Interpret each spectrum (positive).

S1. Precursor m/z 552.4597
76.040 : 100 C2H6NO2+
312.252 : 31 C18H34NO3+
237.220 : 22 C16H29O+
121.101 : 14 C9H13+
219.210 : 13 C16H27+
135.116 : 12 C10H15+
83.086 : 11 C6H11+
97.101 : 10 C7H13+
81.070 : 9 C6H9+
440.204 : 8
496.266 : 8
69.070 : 7 C5H9+
95.086 : 7 C7H11+
109.101 : 6 C8H13+
57.070 : 5 C4H9+
149.132 : 5 C11H17+
123.116 : 5
111.117 : 5 C8H15+
Annotation: Composition C33H62NO5+; not identified further. (p = 0.97). Observed at 24.3 min.

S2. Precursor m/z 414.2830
76.040 : 100 C2H6NO2+
237.221 : 17 C16H29O+ loss of C6H11NO5
97.101 : 14 C7H13+
312.253 : 13 C18H34NO3+ loss of C4H6O3
83.086 : 13 C6H11+
219.210 : 12 C16H27+ loss of C6H13NO6
135.116 : 12 C10H15+
121.101 : 11 C9H13+
95.085 : 10 C7H11+
69.070 : 7 C5H9+
123.116 : 7
81.070 : 7 C6H9+
107.085 : 6 C8H11+
57.070 : 6 C4H9+
145.060 : 6
149.132 : 6 C11H17+
111.117 : 5 C8H15+
396.419 : 4
Annotation: C22H40NO6+; most likely C22H39NO6 as [M+H]+. No structure assigned. (p = 0.96). Observed at 24.5 min.

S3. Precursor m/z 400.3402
104.071 : 100 C4H10NO2+
122.081 : 76 C4H12NO3+
382.330 : 70 C23H44NO3+ loss of H2O
86.060 : 20 C4H8NO+
56.050 : 13
109.101 : 3 C8H13+
95.086 : 3 C7H11+
57.070 : 3
149.133 : 2 C11H17+
69.070 : 2
121.101 : 2 C9H13+
89.060 : 2
81.070 : 2 C6H9+
76.039 : 2
57.034 : 2
123.116 : 2
155.970 : 1
282.291 : 1
Annotation: Level 3: related to FA 19:1 amide of threonine, with +H2 (+2.0157 Da). (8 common, 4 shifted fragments) That gives C23H45NO4 ([M+H]+). Treat the relationship as a lead only. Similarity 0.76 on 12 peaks. Observed at 24.6 min.

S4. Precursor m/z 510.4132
76.040 : 100 C2H6NO2+
284.221 : 18 C16H30NO3+
121.101 : 14 C9H13+
209.189 : 14 C14H25O+
109.101 : 13 C8H13+
270.206 : 13 C15H28NO3+
95.086 : 13 C7H11+
369.262 : 12 C21H37O5+ loss of C9H19N
492.441 : 12
81.070 : 12 C6H9+
97.101 : 12 C7H13+
177.163 : 11 C13H21+
69.070 : 11 C5H9+
83.086 : 10 C6H11+
195.174 : 10 C13H23O+
135.117 : 9 C10H15+
298.237 : 9 C17H32NO3+
191.179 : 9 C14H23+
Annotation: Composition C30H56NO5+; not identified further. (p = 0.99). Observed at 24.7 min.

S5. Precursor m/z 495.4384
57.070 : 100 C4H9+
95.086 : 95 C7H11+
71.086 : 83 C5H11+
109.101 : 73 C8H13+
97.101 : 71 C7H13+
81.070 : 69 C6H9+
383.139 : 67
83.086 : 67 C6H11+
439.202 : 65
123.116 : 56
85.101 : 50 C6H13+
495.440 : 48 C31H59O4+ (precursor)
69.070 : 47 C5H9+
67.055 : 32 C5H7+
327.076 : 28
111.117 : 22 C8H15+
55.055 : 16 C4H7+
137.132 : 14 C10H17+
Annotation: C31H59O4+; most likely C31H60O5 as [M+H-H2O]+. No structure assigned. (p = 0.97). Observed at 24.8 min.

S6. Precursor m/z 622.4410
184.073 : 100 C5H15NO4P+
481.429 : 87
109.101 : 35 C8H13+
95.086 : 34 C7H11+
57.070 : 25 C4H9+
97.101 : 25 C7H13+
83.086 : 22 C6H11+
123.116 : 21
81.070 : 20 C6H9+
71.086 : 16 C5H11+
67.055 : 16 C5H7+
85.101 : 14 C6H13+
69.070 : 12 C5H9+
336.237 : 7
211.205 : 6 C14H27O+
334.241 : 5
436.268 : 5
74.097 : 4 C4H12N+
Annotation: Composition C32H65NO8P+; not identified further. (p = 1.00). Observed at 24.8 min.

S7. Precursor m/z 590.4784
334.239 : 100 C17H36NO3S+
352.250 : 35 C17H38NO4S+
124.006 : 24 C2H6NO3S+
95.086 : 15 C7H11+
81.070 : 12 C6H9+
109.101 : 11 C8H13+
83.086 : 11 C6H11+
69.070 : 10 C5H9+
97.101 : 9 C7H13+
572.470 : 8 C33H66NO4S+ loss of H2O
180.138 : 7 C11H18NO+
123.117 : 7
67.055 : 6 C5H7+
57.070 : 5 C4H9+
121.101 : 5 C9H13+
135.116 : 5 C10H15+
71.086 : 4 C5H11+
111.117 : 4 C8H15+
Annotation: C33H68NO5S+; most likely C33H67NO5S as [M+H]+. No structure assigned. (p = 0.96). Observed at 24.9 min.
Chance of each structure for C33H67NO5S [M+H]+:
- 13% 2-(hexadecanoylamino)-3-hydroxyheptadecane-1-sulfonic acid, CCCCCCCCCCCCCCCC(=O)NC(CS(=O)(=O)O)C(O)CCCCCCCCCCCCCC
- 3% CC(C)CCCCCCCCCCCCC(=O)NC(CS(=O)(=O)O)C(O)CCCCCCCCCCCC(C)C (in silico)
- 84% not listed

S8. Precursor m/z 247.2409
247.241 : 100 C18H31+ (precursor)
135.116 : 46 C10H15+ loss of C8H16
121.101 : 36 C9H13+ loss of C9H18
149.132 : 32 C11H17+ loss of C7H14
95.086 : 21 C7H11+ loss of C11H20
81.070 : 20 C6H9+ loss of C12H22
163.148 : 19 C12H19+ loss of C6H12
107.085 : 16 C8H11+ loss of C10H20
93.070 : 14 C7H9+ loss of C11H22
109.101 : 14 C8H13+ loss of C10H18
177.163 : 11 C13H21+ loss of C5H10
191.179 : 9 C14H23+ loss of C4H8
67.055 : 8 C5H7+ loss of C13H24
83.086 : 7 C6H11+ loss of C12H20
69.070 : 6 C5H9+ loss of C13H22
97.101 : 6 C7H13+ loss of C11H18
123.116 : 6
151.147 : 6 C11H19+ loss of C7H12
Annotation: Composition C18H31+; not identified further. (p = 1.00). Observed at 24.9 min.

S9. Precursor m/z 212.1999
212.200 : 100 C13H26NO+ (precursor)
177.163 : 68 C13H21+ loss of H2O + NH3
195.174 : 41 C13H23O+ loss of NH3
97.101 : 38 C7H13+ loss of C6H13NO
83.086 : 22 C6H11+ loss of C7H15NO
95.086 : 20 C7H11+ loss of C6H15NO
69.070 : 19 C5H9+ loss of C8H17NO
114.091 : 19 C6H12NO+ loss of C7H14
121.101 : 19
81.070 : 17 C6H9+ loss of C7H17NO
100.076 : 15 C5H10NO+ loss of C8H16
111.117 : 14 C8H15+ loss of C5H11NO
135.116 : 14 C10H15+ loss of C3H11NO
128.107 : 12 C7H14NO+ loss of C6H12
111.081 : 10 C7H11O+ loss of C6H15N
107.085 : 10 C8H11+ loss of C5H15NO
125.096 : 10 C8H13O+ loss of C5H13N
97.065 : 10 C6H9O+ loss of C7H17N
Annotation: Composition C13H26NO+; not identified further. (p = 1.00). Observed at 24.9 min.

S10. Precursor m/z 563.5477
282.278 : 100 C18H36NO+
247.241 : 57 C18H31+
83.086 : 47 C6H11+
97.101 : 46 C7H13+
265.251 : 42 C18H33O+
95.086 : 41 C7H11+
69.070 : 40 C5H9+
81.070 : 34 C6H9+
111.117 : 29 C8H15+
135.116 : 28 C10H15+
114.091 : 24 C6H12NO+
109.101 : 23 C8H13+
57.070 : 23 C4H9+
149.132 : 22 C11H17+
71.086 : 20 C5H11+
121.101 : 19 C9H13+
100.076 : 15 C5H10NO+
128.107 : 15 C7H14NO+
Annotation: Composition C36H71N2O2+; not identified further. (p = 1.00). Observed at 24.9 min.

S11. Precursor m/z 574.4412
574.442 : 100 C33H61NNaO5+ (precursor)
334.234 : 14 C18H33NNaO3+
119.085 : 11 C9H11+
318.313 : 5 C20H41NNa+
120.088 : 3
180.138 : 3 C11H18NO+
184.073 : 3
378.056 : 3
496.136 : 2
352.151 : 1
517.423 : 1
262.251 : 1
264.268 : 1 C18H34N+
377.050 : 1
337.023 : 1
95.085 : 1 C7H11+
91.054 : 1 C7H7+
102.852 : 1
Annotation: C33H61NNaO5+; most likely C33H61NO5 as [M+Na]+. No structure assigned. This ion alone may not settle the call. (p = 0.90). Observed at 25.0 min.

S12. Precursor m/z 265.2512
265.251 : 100 C18H33O+ (precursor)
97.101 : 46 C7H13+ loss of C11H20O
83.086 : 45 C6H11+ loss of C12H22O
247.241 : 40 C18H31+ loss of H2O
95.086 : 40 C7H11+ loss of C11H22O
69.070 : 39 C5H9+ loss of C13H24O
135.116 : 35 C10H15+ loss of C8H18O
81.070 : 33 C6H9+ loss of C12H24O
109.101 : 27 C8H13+ loss of C10H20O
121.101 : 26 C9H13+ loss of C9H20O
149.132 : 22 C11H17+ loss of C7H16O
111.117 : 22 C8H15+ loss of C10H18O
57.070 : 19 C4H9+
123.117 : 13
67.055 : 13 C5H7+ loss of C13H26O
71.086 : 11 C5H11+ loss of C13H22O
163.147 : 10 C12H19+ loss of C6H14O
55.055 : 9 C4H7+
Annotation: Composition C18H33O+; not identified further. (p = 1.00). Observed at 25.0 min.

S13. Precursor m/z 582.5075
90.055 : 100 C3H8NO2+
340.283 : 71 C20H38NO3+
322.273 : 37 C20H36NO2+
311.256 : 24
109.101 : 13 C8H13+
72.045 : 10 C3H6NO+
358.292 : 9
95.086 : 9 C7H11+
280.264 : 8 C18H34NO+
67.055 : 8 C5H7+
97.101 : 8 C7H13+
121.101 : 7 C9H13+
352.235 : 6
502.330 : 6
85.101 : 5 C6H13+
Annotation: C35H68NO5+; most likely C35H67NO5 as [M+H]+. No structure assigned. (p = 0.95). Observed at 25.2 min.
Chance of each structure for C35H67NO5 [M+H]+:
- 14% CC(C)CCCCCCCCCCCC(=O)OC(CCCCCCCCCCCC(C)C)CC(=O)NCCC(=O)O (in silico)
- 4% COC(=O)CNC(=O)CC(CCCCCCCCCCCC(C)C)OC(=O)CCCCCCCCCCCC(C)C (in silico)
- 82% not listed

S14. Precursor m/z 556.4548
76.040 : 100 C2H6NO2+
298.235 : 40
109.101 : 12 C8H13+
135.116 : 12 C10H15+
149.132 : 11 C11H17+
223.205 : 11 C15H27O+
121.101 : 11 C9H13+
283.263 : 10 C18H35O2+
205.194 : 10 C15H25+
95.085 : 9 C7H11+
83.086 : 6 C6H11+
97.101 : 5 C7H13+
123.117 : 5
57.070 : 4
252.233 : 4
69.070 : 3
124.113 : 3
111.117 : 3
Annotation: Composition C32H62NO6+; not identified further. (p = 1.00). Observed at 25.3 min.

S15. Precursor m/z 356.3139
72.081 : 100 C4H10N+
118.086 : 84 C5H12NO2+
309.899 : 10
57.070 : 4
81.070 : 3
71.086 : 3
95.086 : 3
55.055 : 3
85.101 : 3
109.101 : 3
62.061 : 2
123.116 : 2
202.928 : 2
96.089 : 2
200.122 : 2
93.985 : 1
Annotation: C21H42NO3+; most likely C21H41NO3 as [M+H]+. No structure assigned. (p = 0.99). Observed at 25.3 min.
Chance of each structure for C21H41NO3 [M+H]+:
- 30% N-Palmitoyl valine, CCCCCCCCCCCCCCCC(=O)NC(C(=O)O)C(C)C
- 4% 2-(hexadecanoylamino)pentanoic acid, CCCCCCCCCCCCCCCC(=O)NC(CCC)C(=O)O
- 66% not listed

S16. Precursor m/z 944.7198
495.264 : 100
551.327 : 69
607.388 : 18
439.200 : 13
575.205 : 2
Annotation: Unassigned. Observed at 25.4 min.

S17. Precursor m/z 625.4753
145.060 : 100 C5H9N2O3+
252.231 : 78 C16H30NO+
106.050 : 54 C3H8NO3+
280.226 : 49 C17H30NO2+
223.205 : 45 C15H27O+
367.258 : 37 C20H35N2O4+
205.194 : 21 C15H25+
385.268 : 19 C20H37N2O5+
60.045 : 16 C2H6NO+
298.236 : 16 C17H32NO3+
109.101 : 14 C8H13+
270.242 : 10 C16H32NO2+
135.116 : 10 C10H15+
83.086 : 9 C6H11+
513.346 : 8
149.132 : 8 C11H17+
88.039 : 8 C3H6NO2+
95.086 : 8 C7H11+
Annotation: C35H65N2O7+; most likely C35H64N2O7 as [M+H]+. No structure assigned. Likely class: Carboxylic acids and derivatives. (p = 0.98). Observed at 25.6 min.
Chance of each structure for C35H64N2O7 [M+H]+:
- 16% CCCCCC=CCCCCCCCC(=O)OC(CCCCCCC)CCCCCCC(=O)NCC(=O)NC(CO)C(=O)O
- 11% CC(C)CCCCCCCC=CCCC(=O)OC(CCCCCCCCCC(C)C)CC(=O)NCC(=O)NC(CO)C(=O)O (in silico)
- 73% not listed

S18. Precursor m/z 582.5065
90.055 : 100 C3H8NO2+
340.283 : 55 C20H38NO3+
322.273 : 39 C20H36NO2+
280.262 : 16 C18H34NO+
311.257 : 14 C19H35O3+
81.070 : 14 C6H9+
358.294 : 12 C20H40NO4+
72.045 : 7 C3H6NO+
109.101 : 6 C8H13+
111.117 : 5 C8H15+
95.086 : 5 C7H11+
173.115 : 5
236.160 : 5
121.101 : 4 C9H13+
57.070 : 4 C4H9+
135.116 : 4 C10H15+
251.236 : 4
83.086 : 4
Annotation: C35H68NO5+; most likely C35H67NO5 as [M+H]+. No structure assigned. (p = 0.96). Observed at 25.8 min.
Chance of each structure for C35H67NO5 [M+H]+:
- 14% CC(C)CCCCCCCCCCCC(=O)OC(CCCCCCCCCCCC(C)C)CC(=O)NCCC(=O)O (in silico)
- 4% COC(=O)CNC(=O)CC(CCCCCCCCCCCC(C)C)OC(=O)CCCCCCCCCCCC(C)C (in silico)
- 82% not listed

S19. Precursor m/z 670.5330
280.226 : 100 C17H30NO2+
252.231 : 67 C16H30NO+
145.060 : 59 C5H9N2O3+
106.050 : 51 C3H8NO3+
367.258 : 42 C20H35N2O4+
223.205 : 38 C15H27O+
513.348 : 34
385.268 : 31 C20H37N2O5+
298.236 : 22 C17H32NO3+
569.411 : 19
60.045 : 14 C2H6NO+
205.195 : 12 C15H25+
109.101 : 11 C8H13+
135.117 : 11 C10H15+
83.086 : 10 C6H11+
123.117 : 8
270.241 : 8
328.246 : 7
Annotation: C37H72N3O7+; most likely C37H68N2O7 as [M+NH4]+. No structure assigned. Likely class: Carboxylic acids and derivatives. (p = 0.95). Observed at 26.0 min.

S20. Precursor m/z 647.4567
647.457 : 100 C35H64N2NaO7+ (precursor)
560.426 : 31 C32H59NNaO5+ loss of C3H5NO2
407.250 : 23 C20H36N2NaO5+
629.447 : 11 C35H62N2NaO6+ loss of H2O
128.031 : 6 C3H7NNaO3+
542.415 : 4
320.218 : 3 C17H31NNaO3+
585.458 : 3 C34H62N2NaO4+ loss of CH2O3
389.239 : 2 C20H34N2NaO4+
514.420 : 2 C31H57NNaO3+ loss of C4H7NO4
421.264 : 1
345.250 : 1
184.072 : 1
617.442 : 1
Annotation: C35H64N2NaO7+; most likely C35H64N2O7 as [M+Na]+. No structure assigned. (p = 0.99). Observed at 26.0 min.
Chance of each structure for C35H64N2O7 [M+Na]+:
- 18% CCCCC=CCCCCCCCC(=O)OC(CCCCCCCC)CCCCCCC(=O)NCC(=O)NC(CO)C(=O)O
- 9% CC(C)CCCCCCCC=CCCC(=O)OC(CCCCCCCCCC(C)C)CC(=O)NCC(=O)NC(CO)C(=O)O (in silico)
- 5% CCCCCC=CCCCCCCCC(=O)OC(CCCCCCC)CCCCCCC(=O)NCC(=O)NC(CO)C(=O)O
- 68% not listed

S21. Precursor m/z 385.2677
145.060 : 100 C5H9N2O3+
252.231 : 90 C16H30NO+ loss of C4H7NO4
106.050 : 31 C3H8NO3+
280.226 : 18 C17H30NO2+ loss of C3H7NO3
245.031 : 16
367.258 : 15 C20H35N2O4+ loss of H2O
259.046 : 14
163.071 : 13 C5H11N2O4+
60.045 : 12 C2H6NO+
231.016 : 9
116.034 : 6 C4H6NO3+
223.205 : 6 C15H27O+ loss of C5H10N2O4
273.062 : 5
120.057 : 3
123.116 : 3
95.085 : 3
385.269 : 3 C20H37N2O5+ (precursor)
81.070 : 3
Annotation: Tentative composition C20H37N2O5+. (p = 0.87). Observed at 26.1 min.

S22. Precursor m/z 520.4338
223.205 : 100 C15H27O+
205.194 : 56 C15H25+
109.101 : 44 C8H13+
252.231 : 36 C16H30NO+
95.086 : 28 C7H11+
280.226 : 28 C17H30NO2+
135.116 : 25 C10H15+
83.086 : 24 C6H11+
123.117 : 23
149.132 : 20 C11H17+
81.070 : 18 C6H9+
97.101 : 16 C7H13+
121.101 : 15 C9H13+
165.163 : 13 C12H21+
111.117 : 9 C8H15+
69.070 : 9 C5H9+
127.111 : 7 C8H15O+
67.055 : 6 C5H7+
Annotation: Tentative composition C32H58NO4+. (p = 0.55). Observed at 26.1 min.

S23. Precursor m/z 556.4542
76.040 : 100 C2H6NO2+
298.236 : 35 C17H32NO3+
205.194 : 14 C15H25+
135.116 : 10 C10H15+
109.101 : 9 C8H13+
149.132 : 9 C11H17+
223.204 : 8 C15H27O+
95.086 : 8 C7H11+
121.101 : 7 C9H13+
123.117 : 7
83.086 : 7 C6H11+
97.101 : 6 C7H13+
81.070 : 6 C6H9+
69.070 : 4
252.231 : 4
111.117 : 4
57.070 : 3
107.085 : 2
Annotation: Composition C32H62NO6+; not identified further. (p = 1.00). Observed at 26.2 min.

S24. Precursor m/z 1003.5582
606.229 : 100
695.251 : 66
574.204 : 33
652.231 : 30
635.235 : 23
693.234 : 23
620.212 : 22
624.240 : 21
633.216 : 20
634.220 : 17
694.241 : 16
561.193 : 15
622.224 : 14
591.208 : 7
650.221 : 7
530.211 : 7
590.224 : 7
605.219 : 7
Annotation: No confident match or formula. Observed at 26.5 min.

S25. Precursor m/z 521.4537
95.086 : 100 C7H11+
81.070 : 98 C6H9+
69.070 : 82 C5H9+
83.086 : 73 C6H11+
109.101 : 66 C8H13+
57.070 : 55 C4H9+
97.101 : 54 C7H13+
123.116 : 49
71.086 : 46 C5H11+
67.055 : 45 C5H7+
121.101 : 44 C9H13+
521.456 : 39 C33H61O4+ (precursor)
135.116 : 35 C10H15+
111.117 : 30 C8H15+
85.101 : 27 C6H13+
137.132 : 21 C10H17+
55.055 : 19 C4H7+
223.205 : 17 C15H27O+
Annotation: Composition C33H61O4+; not identified further. (p = 0.99). Observed at 26.6 min.

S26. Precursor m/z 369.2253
95.086 : 100 C7H11+
109.101 : 60 C8H13+
67.055 : 29 C5H7+
369.225 : 15 C20H33O6+ (precursor)
155.106 : 13 C9H15O2+
173.117 : 12 C9H17O3+ loss of C11H16O3
159.101 : 11 C8H15O3+
57.070 : 7 C4H9+
141.091 : 6 C8H13O2+
81.070 : 6 C6H9+
83.086 : 4
119.085 : 3
123.080 : 3
97.065 : 3
69.070 : 3
61.002 : 3
Annotation: Composition C20H33O6+; not identified further. (p = 0.95). Observed at 26.7 min.

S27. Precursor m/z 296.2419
59.050 : 100 C3H7O+
97.101 : 55 C7H13+ loss of C7H21NO5
83.086 : 45 C6H11+
117.091 : 41 C6H13O2+ loss of C8H21NO3
69.070 : 36 C5H9+
261.257 : 34
95.086 : 30 C7H11+
109.101 : 28 C8H13+ loss of C6H21NO5
57.070 : 28 C4H9+
81.070 : 28 C6H9+
135.117 : 27 C10H15+ loss of C4H19NO5
279.267 : 26
149.132 : 25 C11H17+ loss of C3H17NO5
111.117 : 21 C8H15+ loss of C6H19NO5
251.185 : 21 C12H27O5+ loss of C2H7N
100.076 : 21
111.080 : 19 C7H11O+ loss of C7H23NO4
121.101 : 18 C9H13+ loss of C5H21NO5
Annotation: Composition C14H34NO5+; not identified further. (p = 0.96). Observed at 26.8 min.

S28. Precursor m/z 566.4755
76.040 : 100 C2H6NO2+
95.086 : 23 C7H11+
81.070 : 19 C6H9+
109.101 : 18 C8H13+
249.220 : 16 C17H29O+
324.252 : 15 C19H34NO3+
83.086 : 13 C6H11+
278.247 : 12 C18H32NO+
121.101 : 12 C9H13+
231.210 : 12 C17H27+
312.253 : 12 C18H34NO3+
97.101 : 12 C7H13+
69.070 : 12 C5H9+
123.117 : 11
135.116 : 11 C10H15+
67.055 : 10 C5H7+
149.132 : 9 C11H17+
283.282 : 9
Annotation: Composition C34H64NO5+; not identified further. (p = 1.00). Observed at 26.9 min.

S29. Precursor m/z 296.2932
296.293 : 100 C19H38NO+ (precursor)
59.050 : 98
97.101 : 88 C7H13+ loss of C12H25NO
83.086 : 82 C6H11+
69.070 : 72 C5H9+
261.256 : 63 C19H33+ loss of H2O + NH3
95.086 : 48 C7H11+
135.116 : 47 C10H15+ loss of C9H23NO
279.267 : 47 C19H35O+ loss of NH3
111.117 : 44 C8H15+ loss of C11H23NO
57.070 : 42 C4H9+
117.091 : 42
81.070 : 41 C6H9+
149.132 : 40 C11H17+ loss of C8H21NO
121.101 : 37 C9H13+ loss of C10H25NO
109.101 : 34 C8H13+ loss of C11H25NO
71.086 : 31 C5H11+
114.091 : 31 C6H12NO+ loss of C13H26
Annotation: Level 3: related to FA 22:1 amide, with -C3H6 (-42.0470 Da). (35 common, 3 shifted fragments) That gives C19H37NO ([M+H]+). Reads as C3H6 fewer (shorter chain). The formula is firmer than the structure. Observed at 26.9 min.

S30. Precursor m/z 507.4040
81.070 : 100 C6H9+
95.086 : 93 C7H11+
57.071 : 80 C4H9+
71.086 : 74 C5H11+
109.101 : 69 C8H13+
67.055 : 64 C5H7+
83.086 : 61 C6H11+
69.070 : 59 C5H9+
85.101 : 43 C6H13+
97.101 : 39 C7H13+
121.101 : 37 C9H13+
123.117 : 36
93.070 : 36 C7H9+
149.132 : 35 C11H17+
107.085 : 33 C8H11+
135.116 : 27 C10H15+
79.055 : 21 C6H7+
111.117 : 19 C8H15+
Annotation: Tentative composition C31H55O5+. Observed at 26.9 min.

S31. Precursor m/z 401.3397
401.340 : 100 C27H45O2+ (precursor)
383.329 : 20 C27H43O+ loss of H2O
365.319 : 10 C27H41+ loss of 2 H2O
352.677 : 9
95.086 : 7 C7H11+
81.070 : 7 C6H9+
175.111 : 6 C12H15O+
109.101 : 4 C8H13+
57.070 : 3 C4H9+
123.117 : 3
353.180 : 3
83.086 : 3 C6H11+
159.117 : 3 C12H15+
147.116 : 2 C11H15+
205.194 : 2 C15H25+ loss of C12H20O2
69.070 : 2 C5H9+
107.085 : 2 C8H11+
271.204 : 2 C19H27O+ loss of C8H18O
Annotation: C27H45O2+; most likely C27H44O2 as [M+H]+. No structure assigned. (p = 0.99). Observed at 26.9 min.
Chance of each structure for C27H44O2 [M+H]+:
- 33% 7-Oxocholesterol, CC(C)CCCC(C)C1CCC2C3C(=O)C=C4CC(O)CCC4(C)C3CCC12C
- 5% C=C1CC(O)C(O)CC1=CC=C1CCCC2(C)C1CCC2C(C)CCCC(C)C
- 3% CC(C)CCCC(C)C1CCC2C3C(=O)C=C4CCCC(O)C4(C)C3CCC12C
- 59% not listed

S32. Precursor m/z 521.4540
81.070 : 100 C6H9+
95.086 : 98 C7H11+
69.071 : 83 C5H9+
83.086 : 73 C6H11+
109.101 : 65 C8H13+
57.071 : 59 C4H9+
123.117 : 50
67.055 : 50 C5H7+
97.102 : 49 C7H13+
71.086 : 46 C5H11+
121.101 : 45 C9H13+
521.457 : 39 C33H61O4+ (precursor)
135.117 : 35 C10H15+
111.117 : 33 C8H15+
85.102 : 29 C6H13+
55.055 : 20 C4H7+
137.132 : 19 C10H17+
223.206 : 16 C15H27O+
Annotation: C33H61O4+; most likely C33H62O5 as [M+H-H2O]+. No structure assigned. (p = 0.92). Observed at 27.0 min.

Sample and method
Organism or sample type: Roseibacterium elongatum
Mass spectrometer: Q Exactive Plus
Study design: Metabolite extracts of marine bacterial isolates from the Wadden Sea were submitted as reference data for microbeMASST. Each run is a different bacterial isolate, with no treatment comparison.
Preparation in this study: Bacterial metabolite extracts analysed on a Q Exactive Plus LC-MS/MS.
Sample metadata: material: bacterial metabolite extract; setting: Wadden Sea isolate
Data set: microbeMASST submission MPI Bremen
Keywords: Bacteria, Metabolite extract
MassIVE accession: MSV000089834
